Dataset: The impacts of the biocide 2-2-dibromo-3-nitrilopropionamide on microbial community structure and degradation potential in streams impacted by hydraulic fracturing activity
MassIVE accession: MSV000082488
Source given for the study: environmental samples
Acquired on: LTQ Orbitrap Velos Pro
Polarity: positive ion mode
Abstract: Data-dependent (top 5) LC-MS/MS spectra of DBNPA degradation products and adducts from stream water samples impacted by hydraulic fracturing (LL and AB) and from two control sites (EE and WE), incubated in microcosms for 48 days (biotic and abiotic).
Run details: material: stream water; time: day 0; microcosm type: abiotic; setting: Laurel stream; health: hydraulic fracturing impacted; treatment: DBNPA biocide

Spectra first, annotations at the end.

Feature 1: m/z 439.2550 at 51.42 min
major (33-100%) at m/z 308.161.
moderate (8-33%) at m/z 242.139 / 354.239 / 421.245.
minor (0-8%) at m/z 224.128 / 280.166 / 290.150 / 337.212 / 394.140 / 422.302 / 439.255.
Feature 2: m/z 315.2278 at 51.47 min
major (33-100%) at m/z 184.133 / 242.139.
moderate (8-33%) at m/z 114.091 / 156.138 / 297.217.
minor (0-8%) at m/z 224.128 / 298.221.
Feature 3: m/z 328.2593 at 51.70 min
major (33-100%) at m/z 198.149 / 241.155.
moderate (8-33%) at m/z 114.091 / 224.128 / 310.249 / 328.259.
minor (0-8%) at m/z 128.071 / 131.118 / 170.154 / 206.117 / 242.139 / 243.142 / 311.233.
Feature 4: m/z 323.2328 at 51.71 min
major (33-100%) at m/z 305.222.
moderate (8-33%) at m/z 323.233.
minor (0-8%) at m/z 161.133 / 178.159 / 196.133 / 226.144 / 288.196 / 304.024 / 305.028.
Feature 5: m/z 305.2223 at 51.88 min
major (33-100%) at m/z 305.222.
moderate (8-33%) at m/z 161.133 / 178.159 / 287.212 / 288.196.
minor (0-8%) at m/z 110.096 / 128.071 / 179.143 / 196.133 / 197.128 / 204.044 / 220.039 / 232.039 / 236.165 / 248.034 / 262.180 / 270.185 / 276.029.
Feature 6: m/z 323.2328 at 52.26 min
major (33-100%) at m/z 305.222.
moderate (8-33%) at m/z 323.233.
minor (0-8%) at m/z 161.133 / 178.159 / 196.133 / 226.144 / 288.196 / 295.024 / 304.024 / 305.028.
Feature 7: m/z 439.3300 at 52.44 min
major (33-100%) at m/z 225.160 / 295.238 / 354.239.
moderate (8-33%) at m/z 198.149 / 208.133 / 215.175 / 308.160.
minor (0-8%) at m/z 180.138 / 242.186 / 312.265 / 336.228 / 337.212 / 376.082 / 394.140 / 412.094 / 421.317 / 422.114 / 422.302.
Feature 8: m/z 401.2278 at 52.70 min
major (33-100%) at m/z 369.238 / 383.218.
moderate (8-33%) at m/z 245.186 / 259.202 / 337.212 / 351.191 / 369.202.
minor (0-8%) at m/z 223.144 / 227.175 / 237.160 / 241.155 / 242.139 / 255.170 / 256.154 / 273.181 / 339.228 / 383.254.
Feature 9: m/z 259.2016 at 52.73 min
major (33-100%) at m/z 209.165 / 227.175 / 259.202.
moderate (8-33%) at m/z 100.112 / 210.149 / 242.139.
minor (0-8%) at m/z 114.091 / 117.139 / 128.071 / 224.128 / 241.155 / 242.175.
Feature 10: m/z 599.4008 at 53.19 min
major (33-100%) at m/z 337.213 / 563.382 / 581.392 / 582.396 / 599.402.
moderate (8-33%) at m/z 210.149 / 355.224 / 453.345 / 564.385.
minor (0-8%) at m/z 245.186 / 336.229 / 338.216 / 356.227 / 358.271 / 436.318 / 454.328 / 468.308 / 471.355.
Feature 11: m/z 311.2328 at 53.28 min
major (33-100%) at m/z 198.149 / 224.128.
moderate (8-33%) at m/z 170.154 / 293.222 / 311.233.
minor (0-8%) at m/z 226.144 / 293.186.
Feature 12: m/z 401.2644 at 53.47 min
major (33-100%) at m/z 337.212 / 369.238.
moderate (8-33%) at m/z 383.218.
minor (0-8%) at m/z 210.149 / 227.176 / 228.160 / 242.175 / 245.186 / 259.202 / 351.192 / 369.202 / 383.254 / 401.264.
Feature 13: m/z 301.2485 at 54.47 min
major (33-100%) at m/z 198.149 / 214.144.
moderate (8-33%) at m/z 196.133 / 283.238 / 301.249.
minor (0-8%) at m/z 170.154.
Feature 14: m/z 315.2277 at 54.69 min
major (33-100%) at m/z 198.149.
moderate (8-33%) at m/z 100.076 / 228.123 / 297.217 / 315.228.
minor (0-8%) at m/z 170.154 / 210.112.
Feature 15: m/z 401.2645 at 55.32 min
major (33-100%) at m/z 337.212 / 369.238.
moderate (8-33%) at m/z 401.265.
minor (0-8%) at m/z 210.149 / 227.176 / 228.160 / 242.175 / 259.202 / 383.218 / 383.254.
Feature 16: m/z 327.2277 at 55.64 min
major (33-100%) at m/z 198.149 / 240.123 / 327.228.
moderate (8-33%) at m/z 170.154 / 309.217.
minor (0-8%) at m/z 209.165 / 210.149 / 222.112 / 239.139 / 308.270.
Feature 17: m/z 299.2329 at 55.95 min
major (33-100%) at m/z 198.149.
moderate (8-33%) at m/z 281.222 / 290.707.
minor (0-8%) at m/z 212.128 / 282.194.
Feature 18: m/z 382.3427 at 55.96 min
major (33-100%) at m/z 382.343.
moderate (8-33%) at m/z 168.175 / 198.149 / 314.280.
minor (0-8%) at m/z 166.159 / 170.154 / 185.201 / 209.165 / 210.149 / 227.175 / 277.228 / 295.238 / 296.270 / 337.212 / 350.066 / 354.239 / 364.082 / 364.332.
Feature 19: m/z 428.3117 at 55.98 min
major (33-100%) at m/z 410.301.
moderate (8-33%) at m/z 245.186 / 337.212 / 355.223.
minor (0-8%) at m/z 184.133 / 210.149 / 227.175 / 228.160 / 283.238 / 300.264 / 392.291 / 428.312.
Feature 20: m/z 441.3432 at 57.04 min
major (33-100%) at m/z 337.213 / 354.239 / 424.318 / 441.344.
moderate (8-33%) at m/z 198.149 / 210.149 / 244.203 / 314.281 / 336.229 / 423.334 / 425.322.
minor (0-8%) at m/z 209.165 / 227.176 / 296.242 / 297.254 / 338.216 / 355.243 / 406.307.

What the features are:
1 (439.2550): The ion is C21H35N4O6+.
Peak assignments: 439.255 = precursor; 421.245 = C21H33N4O5+ (H2O lost); 354.239 = C18H32N3O4+ (C3H3NO2 lost); 337.212 = C18H29N2O4+ (C3H6N2O2 lost); 308.161 = C15H22N3O4+ (C6H13NO2 lost); 280.166 = C14H22N3O3+ (C7H13NO3 lost); 242.139 = C12H20NO4+ (C9H15N3O2 lost)
2 (315.2278): Likely formula C16H30N2O4 ([M+H]+, ion C16H31N2O4+).
Peak assignments: 297.217 = C16H29N2O3+ (H2O lost); 242.139 = C12H20NO4+ (C4H11N lost); 184.133 = C10H18NO2+ (C6H13NO2 lost); 156.138 = C9H18NO+ (C7H13NO3 lost); 114.091 = C6H12NO+
Candidates for C16H30N2O4 [M+H]+, with the chance of each: 0.21 CCCCNC(=O)CCCCC(=O)NCCCCCC(=O)O (in silico); 0.79 none of these
3 (328.2593): Likely formula C17H33N3O3 ([M+H]+, ion C17H34N3O3+).
Peak assignments: 328.259 = precursor; 311.233 = C17H31N2O3+ (NH3 lost); 310.249 = C17H32N3O2+ (H2O lost); 241.155 = C12H21N2O3+ (C5H13N lost); 198.149 = C11H20NO2+ (C6H14N2O lost); 170.154 = C10H20NO+ (C7H14N2O2 lost); 131.118 = C6H15N2O+ (C11H19NO2 lost); 114.091 = C6H12NO+
4 (323.2328): Ion formula probably C18H31N2O3+.
Peak assignments: 323.233 = precursor; 305.222 = C18H29N2O2+ (H2O lost); 178.159 = C12H20N+ (C6H11NO3 lost); 161.133 = C12H17+ (C6H14N2O3 lost)
5 (305.2223): Likely formula C18H28N2O2 ([M+H]+, ion C18H29N2O2+).
Peak assignments: 305.222 = precursor; 288.196 = C18H26NO2+ (NH3 lost); 287.212 = C18H27N2O+ (H2O lost); 270.185 = C18H24NO+ (H2O + NH3 lost); 262.180 = C16H24NO2+ (C2H5N lost); 236.165 = C14H22NO2+ (C4H7N lost); 197.128 = C10H17N2O2+ (C8H12 lost); 196.133 = C11H18NO2+ (C7H11N lost); 179.143 = C12H19O+ (C6H10N2O lost); 178.159 = C12H20N+ (C6H9NO2 lost); 161.133 = C12H17+ (C6H12N2O2 lost); 128.071 = C6H10NO2+ (C12H19N lost); 110.096 = C7H12N+ (C11H17NO2 lost)
6 (323.2328): Ion formula probably C18H31N2O3+.
Peak assignments: 323.233 = precursor; 305.222 = C18H29N2O2+ (H2O lost); 178.159 = C12H20N+ (C6H11NO3 lost); 161.133 = C12H17+ (C6H14N2O3 lost)
7 (439.3300): The ion is C23H43N4O4+.
Peak assignments: 422.302 = C23H40N3O4+ (NH3 lost); 354.239 = C18H32N3O4+ (C5H11N lost); 337.212 = C18H29N2O4+ (C5H14N2 lost); 312.265 = C17H34N3O2+ (C6H9NO2 lost); 295.238 = C17H31N2O2+ (C6H12N2O2 lost); 225.160 = C12H21N2O2+; 215.175 = C11H23N2O2+; 208.133 = C12H18NO2+; 198.149 = C11H20NO2+
8 (401.2278): Likely formula C19H32N2O7 ([M+H]+, ion C19H33N2O7+).
Peak assignments: 383.218 = C19H31N2O6+ (H2O lost); 369.202 = C18H29N2O6+ (CH4O lost); 351.191 = C18H27N2O5+ (CH6O2 lost); 337.212 = C18H29N2O4+ (CH2O2 + H2O lost); 259.202 = C13H27N2O3+ (C6H6O4 lost); 256.154 = C13H22NO4+ (C6H11NO3 lost); 255.170 = C13H23N2O3+ (C6H10O4 lost); 245.186 = C12H25N2O3+ (C7H8O4 lost); 242.139 = C12H20NO4+ (C7H13NO3 lost)
9 (259.2016): The ion is C13H27N2O3+. Class: Fatty Acyls. Possibly an in-source product of 8.
Peak assignments: 259.202 = precursor; 242.175 = C13H24NO3+ (NH3 lost); 227.175 = C12H23N2O2+ (CH4O lost); 210.149 = C12H20NO2+ (CH7NO lost); 209.165 = C12H21N2O+ (CH6O2 lost); 117.139 = C6H17N2+ (C7H10O3 lost); 114.091 = C6H12NO+ (C7H15NO2 lost); 100.112 = C6H14N+ (C7H13NO3 lost)
10 (599.4008): Likely formula C30H54N4O8 ([M+H]+, ion C30H55N4O8+).
Peak assignments: 599.402 = precursor; 581.392 = C30H53N4O7+ (H2O lost); 563.382 = C30H51N4O6+ (2 H2O lost); 454.328 = C24H44N3O5+ (C6H11NO3 lost); 453.345 = C24H45N4O4+ (C6H10O4 lost); 436.318 = C24H42N3O4+ (C6H13NO4 lost); 358.271 = C18H36N3O4+; 355.224 = C18H31N2O5+; 337.213 = C18H29N2O4+; 336.229 = C18H30N3O3+; 245.186 = C12H25N2O3+; 210.149 = C12H20NO2+
Candidates for C30H54N4O8 [M+H]+, with the chance of each: 0.13 O=C(O)CCCCC(=O)NCCCCCCNC(=O)CCCCC(=O)NCCCCCCNC(=O)CCCCC(=O)O (in silico); 0.05 O=C(O)CCCCCNC(=O)CCCCCNC(=O)CCCCCNC(=O)CCCCCNC(=O)CCCCC(=O)O; 0.03 O=C(O)CCCCCNC(=O)CCCCCNC(=O)CCCCC(=O)NCCCCCC(=O)NCCCCCC(=O)O; 0.79 none of these
11 (311.2328): The ion is C17H31N2O3+.
Peak assignments: 311.233 = precursor; 293.222 = C17H29N2O2+ (H2O lost); 226.144 = C12H20NO3+ (C5H11N lost); 224.128 = C12H18NO3+ (C5H13N lost); 198.149 = C11H20NO2+ (C6H11NO lost); 170.154 = C10H20NO+ (C7H11NO2 lost)
12 (401.2644): Likely formula C20H36N2O6 ([M+H]+, ion C20H37N2O6+).
Peak assignments: 401.264 = precursor; 383.254 = C20H35N2O5+ (H2O lost); 369.238 = C19H33N2O5+ (CH4O lost); 337.212 = C18H29N2O4+ (C2H8O2 lost); 259.202 = C13H27N2O3+ (C7H10O3 lost); 242.175 = C13H24NO3+ (C7H13NO3 lost)
Candidates for C20H36N2O6 [M+H]+, with the chance of each: 0.44 COC(=O)CCCCC(=O)NCCCCCCNC(=O)CCCCC(=O)OC; 0.56 none of these
13 (301.2485): Likely formula C16H32N2O3 ([M+H]+, ion C16H33N2O3+).
Peak assignments: 301.249 = precursor; 283.238 = C16H31N2O2+ (H2O lost); 214.144 = C11H20NO3+ (C5H13N lost); 198.149 = C11H20NO2+ (C5H13NO lost)
14 (315.2277): Likely formula C16H30N2O4 ([M+H]+, ion C16H31N2O4+).
Peak assignments: 315.228 = precursor; 297.217 = C16H29N2O3+ (H2O lost); 228.123 = C11H18NO4+ (C5H13N lost); 198.149 = C11H20NO2+ (C5H11NO2 lost); 170.154 = C10H20NO+ (C6H11NO3 lost); 100.076 = C5H10NO+
Candidates for C16H30N2O4 [M+H]+, with the chance of each: 0.11 CCCCCNC(=O)CCCCC(=O)NCCCCC(=O)O (in silico); 0.89 none of these
15 (401.2645): Likely formula C20H36N2O6 ([M+H]+, ion C20H37N2O6+). Class: Fatty Acyls.
Peak assignments: 401.265 = precursor; 383.254 = C20H35N2O5+ (H2O lost); 369.238 = C19H33N2O5+ (CH4O lost); 337.212 = C18H29N2O4+ (C2H8O2 lost); 242.175 = C13H24NO3+ (C7H13NO3 lost); 228.160 = C12H22NO3+ (C8H15NO3 lost); 210.149 = C12H20NO2+ (C8H17NO4 lost)
Candidates for C20H36N2O6 [M+H]+, with the chance of each: 0.44 COC(=O)CCCCC(=O)NCCCCCCNC(=O)CCCCC(=O)OC; 0.56 none of these
16 (327.2277): Ion formula probably C17H31N2O4+.
Peak assignments: 327.228 = precursor; 309.217 = C17H29N2O3+ (H2O lost); 240.123 = C12H18NO4+ (C5H13N lost); 198.149 = C11H20NO2+ (C6H11NO2 lost); 170.154 = C10H20NO+ (C7H11NO3 lost)
17 (299.2329): Likely formula C16H30N2O3 ([M+H]+, ion C16H31N2O3+).
Peak assignments: 281.222 = C16H29N2O2+ (H2O lost); 198.149 = C11H20NO2+ (C5H11NO lost)
18 (382.3427): Likely formula C22H43N3O2 ([M+H]+, ion C22H44N3O2+).
Peak assignments: 382.343 = precursor; 314.280 = C17H36N3O2+ (C5H8 lost); 296.270 = C17H34N3O+ (C5H10O lost); 295.238 = C17H31N2O2+ (C5H13N lost); 227.175 = C12H23N2O2+ (C10H21N lost); 210.149 = C12H20NO2+ (C10H24N2 lost); 209.165 = C12H21N2O+ (C10H23NO lost); 198.149 = C11H20NO2+ (C11H24N2 lost); 185.201 = C11H25N2+ (C11H19NO2 lost); 170.154 = C10H20NO+; 168.175 = C11H22N+
19 (428.3117): Likely formula C22H41N3O5 ([M+H]+, ion C22H42N3O5+).
Peak assignments: 428.312 = precursor; 410.301 = C22H40N3O4+ (H2O lost); 355.223 = C18H31N2O5+ (C4H11N lost); 283.238 = C16H31N2O2+ (C6H11NO3 lost); 245.186 = C12H25N2O3+ (C10H17NO2 lost); 184.133 = C10H18NO2+
20 (441.3432): Likely formula C23H44N4O4 ([M+H]+, ion C23H45N4O4+).
Peak assignments: 441.344 = precursor; 424.318 = C23H42N3O4+ (NH3 lost); 423.334 = C23H43N4O3+ (H2O lost); 354.239 = C18H32N3O4+ (C5H13N lost); 336.229 = C20H32O4+•; 314.281 = C17H36N3O2+ (C6H9NO2 lost); 297.254 = C17H33N2O2+ (C6H12N2O2 lost); 244.203 = C12H26N3O2+ (C11H19NO2 lost); 227.176 = C12H23N2O2+; 210.149 = C12H20NO2+; 198.149 = C11H20NO2+
